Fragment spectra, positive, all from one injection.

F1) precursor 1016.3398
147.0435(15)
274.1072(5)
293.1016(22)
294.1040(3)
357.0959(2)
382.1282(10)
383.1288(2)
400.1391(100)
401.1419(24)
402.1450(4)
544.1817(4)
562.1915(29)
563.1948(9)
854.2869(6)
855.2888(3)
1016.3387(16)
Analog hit: a known compound | COc1cc(-c2[o+]c3cccc(OC4OC(CO)C(O)C(O)C4O)c3cc2OC2OC(COC3OC(C)C(OC(=O)C=Cc4ccc(O)cc4)C(O)C3O)C(O)C(O)C2O)cc(O)c1O | [M]+ | delta +99.0684 | +C5H9NO. (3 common, 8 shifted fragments) Ion formula C48H58NO23+. The formula is firmer than the structure. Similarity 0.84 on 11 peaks. Elutes at 176 s.
Annotated peaks: m/z 1016.3387 C48H58NO23+ (precursor); m/z 400.1391 C21H22NO7+; m/z 293.1016 C15H17O6+; m/z 147.0435 C9H7O2+

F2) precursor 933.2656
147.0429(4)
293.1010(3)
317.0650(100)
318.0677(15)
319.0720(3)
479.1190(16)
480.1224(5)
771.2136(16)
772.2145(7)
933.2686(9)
Putatively Petunidin-3-coumaroyl rutinoside-5-glucoside (C43H49O23, [M]+): COc1cc(-c2[o+]c3cc(O)cc(OC4OC(CO)C(O)C(O)C4O)c3cc2OC2OC(COC3OC(C)C(OC(=O)C=Cc4ccc(O)cc4)C(O)C3O)C(O)C(O)C2O)cc(O)c1O Regioisomers cannot be ruled out by MS2. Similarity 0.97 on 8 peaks. Elutes at 177 s.
Annotated peaks: m/z 933.2686 C43H49O23+ (precursor); m/z 317.0650 C16H13O7+

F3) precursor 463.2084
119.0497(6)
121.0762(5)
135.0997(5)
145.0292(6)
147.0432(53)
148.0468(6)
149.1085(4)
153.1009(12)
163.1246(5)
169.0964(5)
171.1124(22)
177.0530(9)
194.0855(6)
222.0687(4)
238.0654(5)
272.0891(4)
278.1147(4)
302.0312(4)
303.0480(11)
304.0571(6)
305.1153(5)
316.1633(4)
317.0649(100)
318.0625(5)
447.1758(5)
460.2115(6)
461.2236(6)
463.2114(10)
No confident match or formula. Elutes at 183 s.

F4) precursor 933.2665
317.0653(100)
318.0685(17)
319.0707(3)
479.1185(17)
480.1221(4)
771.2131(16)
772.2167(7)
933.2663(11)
Petunidin-3-coumaroyl rutinoside-5-glucoside, C43H49O23, [M]+, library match (level 2). SMILES COc1cc(-c2[o+]c3cc(O)cc(OC4OC(CO)C(O)C(O)C4O)c3cc2OC2OC(COC3OC(C)C(OC(=O)C=Cc4ccc(O)cc4)C(O)C3O)C(O)C(O)C2O)cc(O)c1O A positional isomer or stereoisomer could give the same spectrum. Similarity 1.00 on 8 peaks. Elutes at 184 s.
Annotated peaks: m/z 933.2663 C43H49O23+ (precursor); m/z 317.0653 C16H13O7+

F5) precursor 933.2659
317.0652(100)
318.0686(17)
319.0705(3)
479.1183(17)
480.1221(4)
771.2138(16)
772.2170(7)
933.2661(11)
[M]+ of Petunidin-3-coumaroyl rutinoside-5-glucoside (C43H49O23); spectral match. COc1cc(-c2[o+]c3cc(O)cc(OC4OC(CO)C(O)C(O)C4O)c3cc2OC2OC(COC3OC(C)C(OC(=O)C=Cc4ccc(O)cc4)C(O)C3O)C(O)C(O)C2O)cc(O)c1O No standard was run, so an isomer is possible. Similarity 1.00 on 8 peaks. Elutes at 185 s.
Annotated peaks: m/z 933.2661 C43H49O23+ (precursor); m/z 317.0652 C16H13O7+

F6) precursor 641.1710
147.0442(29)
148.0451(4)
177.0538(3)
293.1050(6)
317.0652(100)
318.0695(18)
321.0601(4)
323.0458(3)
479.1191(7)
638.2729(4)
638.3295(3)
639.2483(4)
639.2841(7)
Ion formula C28H33O17+; adduct and structure open. Likely class: Flavonoids. Elutes at 186 s.
Annotated peaks: m/z 479.1191 C22H23O12+ (C6H10O5 lost); m/z 321.0601 C15H13O8+; m/z 317.0652 C16H13O7+; m/z 147.0442 C9H7O2+

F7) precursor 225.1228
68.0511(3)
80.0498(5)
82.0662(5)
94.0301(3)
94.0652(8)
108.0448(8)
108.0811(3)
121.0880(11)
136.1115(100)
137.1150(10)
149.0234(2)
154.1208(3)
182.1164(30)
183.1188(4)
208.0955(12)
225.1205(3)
Ion C11H17N2O3+, likely [M+H]+ of C11H16N2O3; structure open. Elutes at 195 s.
Annotated peaks: m/z 225.1205 C11H17N2O3+ (precursor); m/z 208.0955 C11H14NO3+ (NH3 lost); m/z 182.1164 C10H16NO2+ (HNCO lost); m/z 136.1115 C9H14N+ (C2H3NO3 lost); m/z 108.0448 C6H6NO+ (C5H11NO2 lost); m/z 94.0652 C6H8N+ (C5H9NO3 lost); m/z 80.0498 C5H6N+ (C6H11NO3 lost)

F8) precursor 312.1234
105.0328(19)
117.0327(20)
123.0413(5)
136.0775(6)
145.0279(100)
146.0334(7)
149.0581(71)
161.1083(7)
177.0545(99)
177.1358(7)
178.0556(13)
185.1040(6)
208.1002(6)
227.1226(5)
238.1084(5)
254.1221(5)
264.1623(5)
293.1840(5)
Ion formula C18H18NO4+; adduct and structure open. Elutes at 195 s.
Annotated peaks: m/z 177.0545 C10H9O3+ (C8H9NO lost); m/z 149.0581 C9H9O2+ (C9H9NO2 lost); m/z 145.0279 C9H5O2+ (C9H13NO2 lost); m/z 117.0327 C8H5O+ (C10H13NO3 lost); m/z 105.0328 C7H5O+

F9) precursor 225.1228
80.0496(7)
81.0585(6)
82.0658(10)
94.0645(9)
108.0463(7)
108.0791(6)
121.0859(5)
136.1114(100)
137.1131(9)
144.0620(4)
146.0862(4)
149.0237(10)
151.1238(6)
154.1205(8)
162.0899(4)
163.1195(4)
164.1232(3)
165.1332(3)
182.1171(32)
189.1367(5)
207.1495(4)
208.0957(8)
Ion C11H17N2O3+, likely [M+H]+ of C11H16N2O3; structure open. Elutes at 197 s.
Annotated peaks: m/z 208.0957 C11H14NO3+ (NH3 lost); m/z 182.1171 C10H16NO2+ (HNCO lost); m/z 162.0899 C10H12NO+ (CH5NO2 lost); m/z 136.1114 C9H14N+ (C2H3NO3 lost); m/z 121.0859 C5H13O3+ (C6H4N2 lost); m/z 108.0791 C7H10N+ (C4H7NO3 lost); m/z 94.0645 C6H8N+ (C5H9NO3 lost); m/z 82.0658 C5H8N+ (C6H9NO3 lost); m/z 80.0496 C5H6N+ (C6H11NO3 lost)

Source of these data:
Species: Solanum tuberosum
Instrument: maXis
Preparation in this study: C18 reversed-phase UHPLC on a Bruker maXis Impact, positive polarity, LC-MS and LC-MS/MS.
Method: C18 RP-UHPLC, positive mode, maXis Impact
Study: Food potato 2018
Keywords: Food, potato
